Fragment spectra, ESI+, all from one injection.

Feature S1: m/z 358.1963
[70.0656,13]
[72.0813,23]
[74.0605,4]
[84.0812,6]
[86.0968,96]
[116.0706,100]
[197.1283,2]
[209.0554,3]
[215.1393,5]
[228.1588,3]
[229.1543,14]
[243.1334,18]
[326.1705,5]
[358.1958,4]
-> Peaks explained: 243.1334 C11H19N2O4+, 229.1543 C11H21N2O3+, 116.0706 C5H10NO2+, 86.0968 C5H12N+, 72.0813 C4H10N+, 70.0656 C4H8N+. Ion C16H28N3O6+, likely [M+H]+ of C16H27N3O6; structure open. It comes off at 450 s.
Possible structures for C16H27N3O6 [M+H]+ (probability): CCC(C)C(NC(=O)C(CO)NC(C)=O)C(=O)N1CCCC1C(=O)O (in silico), p=0.12; not listed, p=0.88

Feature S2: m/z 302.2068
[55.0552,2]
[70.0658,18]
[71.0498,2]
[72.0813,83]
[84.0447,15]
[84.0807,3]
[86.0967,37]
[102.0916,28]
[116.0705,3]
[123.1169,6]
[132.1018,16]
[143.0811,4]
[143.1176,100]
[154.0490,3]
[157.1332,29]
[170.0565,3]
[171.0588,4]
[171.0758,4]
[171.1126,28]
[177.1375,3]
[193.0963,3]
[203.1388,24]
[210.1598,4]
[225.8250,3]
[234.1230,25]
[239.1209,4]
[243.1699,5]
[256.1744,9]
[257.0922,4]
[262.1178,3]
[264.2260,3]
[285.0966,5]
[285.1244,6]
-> Ion C14H28N3O4+, likely [M+H]+ of C14H27N3O4; structure open. It comes off at 450 s.
Possible structures for C14H27N3O4 [M+H]+ (probability): Ala-Val-Ile, CCC(C)C(NC(=O)C(NC(=O)C(C)N)C(C)C)C(=O)O, p=0.17; Ala-Val-Leu, CC(C)CC(NC(=O)C(NC(=O)C(C)N)C(C)C)C(=O)O, p=0.12; not listed, p=0.71

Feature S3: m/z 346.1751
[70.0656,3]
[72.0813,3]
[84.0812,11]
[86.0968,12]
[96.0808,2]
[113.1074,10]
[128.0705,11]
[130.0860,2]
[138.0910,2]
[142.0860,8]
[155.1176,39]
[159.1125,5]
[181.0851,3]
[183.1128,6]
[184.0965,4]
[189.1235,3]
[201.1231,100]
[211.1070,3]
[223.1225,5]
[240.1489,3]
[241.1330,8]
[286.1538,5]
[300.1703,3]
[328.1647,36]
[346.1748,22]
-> Fragment formulas: 201.1231 C9H17N2O3+, 155.1176 C8H15N2O+. Best ion formula, uncertain: C18H24N3O4+. It comes off at 451 s.
Possible structures for C18H23N3O4 [M+H]+ (probability): CC(=O)NC(CCCCNCC(=O)c1c[nH]c2ccccc12)C(=O)O (in silico), p=0.16; not listed, p=0.84

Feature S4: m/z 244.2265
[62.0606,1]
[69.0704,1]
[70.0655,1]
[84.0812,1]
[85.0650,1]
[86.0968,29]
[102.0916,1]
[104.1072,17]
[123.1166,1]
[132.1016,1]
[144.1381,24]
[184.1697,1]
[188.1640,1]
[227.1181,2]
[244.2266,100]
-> Fragment formulas: 144.1381 C8H18NO+, 86.0968 C5H12N+. Ion C14H30NO2+, likely [M+H]+ of C14H29NO2; structure open. It comes off at 451 s.

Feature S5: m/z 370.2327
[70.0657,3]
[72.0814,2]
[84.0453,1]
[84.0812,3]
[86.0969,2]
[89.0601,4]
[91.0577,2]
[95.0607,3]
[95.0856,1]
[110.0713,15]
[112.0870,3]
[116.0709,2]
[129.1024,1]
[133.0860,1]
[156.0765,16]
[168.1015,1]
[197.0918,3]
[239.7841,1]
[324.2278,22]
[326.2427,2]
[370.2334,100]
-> Main product ions: 324.2278 C17H30N3O3+, 156.0765 C6H10N3O2+. Best ion formula, uncertain: C18H32N3O5+. Class: Carboxylic acids and derivatives. It comes off at 452 s.

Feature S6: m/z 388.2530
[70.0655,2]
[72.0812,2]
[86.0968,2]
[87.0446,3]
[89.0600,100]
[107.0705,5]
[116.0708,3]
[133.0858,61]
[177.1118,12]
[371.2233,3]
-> Fragments: 177.1118 C8H17O4+, 133.0858 C6H13O3+, 107.0705 C4H11O3+, 89.0600 C4H9O2+. [M+NH4]+ of C16H34O9: Octaethylene glycol, OCCOCCOCCOCCOCCOCCOCCOCCO. Class: Organooxygen compounds. It comes off at 452 s.
Possible structures for C16H34O9 [M+NH4]+ (probability): Octaethylene glycol, OCCOCCOCCOCCOCCOCCOCCOCCO, p=0.91; not listed, p=0.09

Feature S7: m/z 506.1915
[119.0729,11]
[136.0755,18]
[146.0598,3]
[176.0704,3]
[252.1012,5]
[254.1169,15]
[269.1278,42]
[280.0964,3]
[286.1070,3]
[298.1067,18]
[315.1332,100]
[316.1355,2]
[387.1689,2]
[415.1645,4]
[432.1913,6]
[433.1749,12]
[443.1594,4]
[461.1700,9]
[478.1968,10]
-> Peaks explained: 315.1332 C17H19N2O4+, 269.1278 C16H17N2O2+. Ion C27H28N3O7+, likely [M+H]+ of C27H27N3O7; structure open. Class: Carboxylic acids and derivatives. It comes off at 453 s.
Possible structures for C27H27N3O7 [M+H]+ (probability): NC1Cc2ccc(O)c(c2)Oc2ccc(cc2)CC(C(=O)O)NC(=O)C(Cc2ccc(O)cc2)NC1=O (in silico), p=0.14; NC1Cc2ccc(cc2)Oc2cc(ccc2O)CC(C(=O)O)N=C(O)C(Cc2ccc(O)cc2)N=C1O (in silico), p=0.03; not listed, p=0.83

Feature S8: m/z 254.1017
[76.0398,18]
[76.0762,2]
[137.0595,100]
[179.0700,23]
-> Fragment formulas: 179.0700 C10H11O3+, 137.0595 C8H9O2+, 76.0398 C2H6NO2+. Ion C12H16NO5+, likely [M+H]+ of C12H15NO5; structure open. Class: Carboxylic acids and derivatives. It comes off at 453 s.
Possible structures for C12H15NO5 [M+H]+ (probability): 2-[3-(4-hydroxy-3-methoxyphenyl)propanoylamino]acetic acid, COc1cc(CCC(=O)NCC(=O)O)ccc1O (in silico), p=0.15; not listed, p=0.85

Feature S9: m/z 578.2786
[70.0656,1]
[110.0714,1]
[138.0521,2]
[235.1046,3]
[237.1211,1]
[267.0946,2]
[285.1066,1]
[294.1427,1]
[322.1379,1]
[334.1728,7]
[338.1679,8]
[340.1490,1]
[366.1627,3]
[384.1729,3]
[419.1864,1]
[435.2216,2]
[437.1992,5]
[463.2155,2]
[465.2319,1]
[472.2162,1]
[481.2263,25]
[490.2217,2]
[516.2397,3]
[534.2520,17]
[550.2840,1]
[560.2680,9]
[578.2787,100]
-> Peaks explained: 534.2520 C23H37N5NaO8+, 481.2263 C20H34N4NaO8+. Ion C25H41N5NaO9+, likely [M+Na]+ of C25H41N5O9; structure open. Class: Polypeptides. It comes off at 453 s.

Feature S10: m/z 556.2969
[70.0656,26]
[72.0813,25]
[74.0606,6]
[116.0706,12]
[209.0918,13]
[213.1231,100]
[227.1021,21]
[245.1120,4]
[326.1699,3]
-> Peaks explained: 213.1231 C10H17N2O3+, 70.0656 C4H8N+. Ion C25H42N5O9+, likely [M+H]+ of C25H41N5O9; structure open. Class: Polypeptides. It comes off at 453 s.
Possible structures for C25H41N5O9 [M+H]+ (probability): CC(=O)NC(C(=O)NC(C(=O)NC(C(=O)N1CCCC1C(=O)N1CCCC1C(=O)O)C(C)C)C(C)O)C(C)O (in silico), p=0.20; not listed, p=0.80

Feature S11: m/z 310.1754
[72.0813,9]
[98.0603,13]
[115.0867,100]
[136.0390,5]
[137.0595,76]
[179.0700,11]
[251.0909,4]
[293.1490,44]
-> Peaks explained: 137.0595 C8H9O2+, 115.0867 C5H11N2O+. Ion C15H24N3O4+, likely [M+H]+ of C15H23N3O4; structure open. It comes off at 454 s.
Possible structures for C15H23N3O4 [M+H]+ (probability): COc1cc(CCC(=O)NCCCCNC(N)=O)ccc1O (in silico), p=0.12; not listed, p=0.88

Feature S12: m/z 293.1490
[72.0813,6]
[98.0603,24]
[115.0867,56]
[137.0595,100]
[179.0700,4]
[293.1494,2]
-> Composition C15H21N2O4+; not identified further. It comes off at 455 s.

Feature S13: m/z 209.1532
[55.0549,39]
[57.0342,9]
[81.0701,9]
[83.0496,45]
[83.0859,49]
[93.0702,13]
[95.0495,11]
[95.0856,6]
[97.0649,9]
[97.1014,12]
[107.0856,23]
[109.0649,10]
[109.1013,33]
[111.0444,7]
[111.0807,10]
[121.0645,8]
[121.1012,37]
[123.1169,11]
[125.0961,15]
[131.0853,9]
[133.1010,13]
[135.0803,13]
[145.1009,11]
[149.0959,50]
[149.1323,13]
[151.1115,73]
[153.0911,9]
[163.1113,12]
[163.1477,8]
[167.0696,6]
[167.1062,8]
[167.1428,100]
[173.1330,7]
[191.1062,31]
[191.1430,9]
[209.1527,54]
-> Assigned ions: 167.1428 C11H19O+, 151.1115 C10H15O+, 149.0959 C10H13O+, 83.0859 C6H11+. Composition C13H21O2+; not identified further. It comes off at 456 s.

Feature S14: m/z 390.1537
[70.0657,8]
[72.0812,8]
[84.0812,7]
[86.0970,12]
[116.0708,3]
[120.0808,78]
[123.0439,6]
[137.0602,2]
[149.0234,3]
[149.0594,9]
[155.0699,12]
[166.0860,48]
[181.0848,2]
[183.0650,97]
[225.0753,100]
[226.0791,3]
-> Main product ions: 225.0753 C11H13O5+, 183.0650 C9H11O4+, 120.0808 C8H10N+. Ion C20H24NO7+, likely [M+H]+ of C20H23NO7; structure open. Class: Carboxylic acids and derivatives. It comes off at 456 s.

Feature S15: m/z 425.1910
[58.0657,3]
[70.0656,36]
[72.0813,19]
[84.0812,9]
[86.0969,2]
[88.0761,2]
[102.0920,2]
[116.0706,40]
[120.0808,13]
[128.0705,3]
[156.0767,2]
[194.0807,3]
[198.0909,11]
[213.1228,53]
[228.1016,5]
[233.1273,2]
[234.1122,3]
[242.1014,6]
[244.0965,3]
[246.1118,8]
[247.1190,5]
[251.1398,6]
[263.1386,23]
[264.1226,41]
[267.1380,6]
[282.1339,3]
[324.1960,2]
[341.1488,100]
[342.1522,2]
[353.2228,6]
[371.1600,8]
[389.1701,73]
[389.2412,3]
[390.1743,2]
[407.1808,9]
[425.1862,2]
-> Fragments: 389.1701 C20H25N2O6+, 341.1488 C19H21N2O4+, 264.1226 C14H18NO4+, 213.1228 C10H17N2O3+, 116.0706 C5H10NO2+, 70.0656 C4H8N+. Ion C20H29N2O8+, likely [M+H]+ of C20H28N2O8; structure open. Class: Carboxylic acids and derivatives. It comes off at 457 s.
Possible structures for C20H28N2O8 [M+H]+ (probability): O=C(CNC(Cc1ccccc1)C(=O)N1CCCC1C(=O)O)C(O)C(O)C(O)CO (in silico), p=0.13; O=C(O)C1CCCN1C(=O)C(Cc1ccccc1)NCC1(O)OC(CO)C(O)C1O (in silico), p=0.04; not listed, p=0.83

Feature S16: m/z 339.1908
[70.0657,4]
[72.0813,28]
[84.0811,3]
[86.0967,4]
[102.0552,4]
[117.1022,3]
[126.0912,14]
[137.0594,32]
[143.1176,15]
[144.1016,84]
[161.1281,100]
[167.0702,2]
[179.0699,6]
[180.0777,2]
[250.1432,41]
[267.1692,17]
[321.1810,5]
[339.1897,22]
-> Assigned ions: 250.1432 C14H20NO3+, 161.1281 C7H17N2O2+, 144.1016 C7H14NO2+. Ion C17H27N2O5+, likely [M+H]+ of C17H26N2O5; structure open. Class: Phenols. It comes off at 457 s.
Possible structures for C17H26N2O5 [M+H]+ (probability): COc1cc(CCC(=O)NCCCCNC(=O)C(C)O)ccc1O (in silico), p=0.20; not listed, p=0.80

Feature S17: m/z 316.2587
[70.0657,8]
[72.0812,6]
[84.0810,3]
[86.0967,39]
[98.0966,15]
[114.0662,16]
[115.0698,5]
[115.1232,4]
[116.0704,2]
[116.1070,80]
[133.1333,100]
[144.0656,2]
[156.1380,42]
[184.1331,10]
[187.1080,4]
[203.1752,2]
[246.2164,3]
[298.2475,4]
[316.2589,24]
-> Main product ions: 133.1333 C6H17N2O+, 116.1070 C6H14NO+. C16H34N3O3+ fits the precursor and fragments; [M+H]+ of C16H33N3O3. Structure not assigned. It comes off at 458 s.

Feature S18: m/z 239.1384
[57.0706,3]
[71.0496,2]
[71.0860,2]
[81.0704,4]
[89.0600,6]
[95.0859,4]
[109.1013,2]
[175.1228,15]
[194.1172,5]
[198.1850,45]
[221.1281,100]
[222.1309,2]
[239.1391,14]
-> Main product ions: 221.1281 C12H17N2O2+, 194.1172 C11H16NO2+, 175.1228 C11H15N2+, 95.0859 C7H11+. Ion C12H19N2O3+, likely [M+H]+ of C12H18N2O3; structure open. It comes off at 460 s.

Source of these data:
Organism: Mus musculus
This injection: treatment: high-fat diet
Dataset: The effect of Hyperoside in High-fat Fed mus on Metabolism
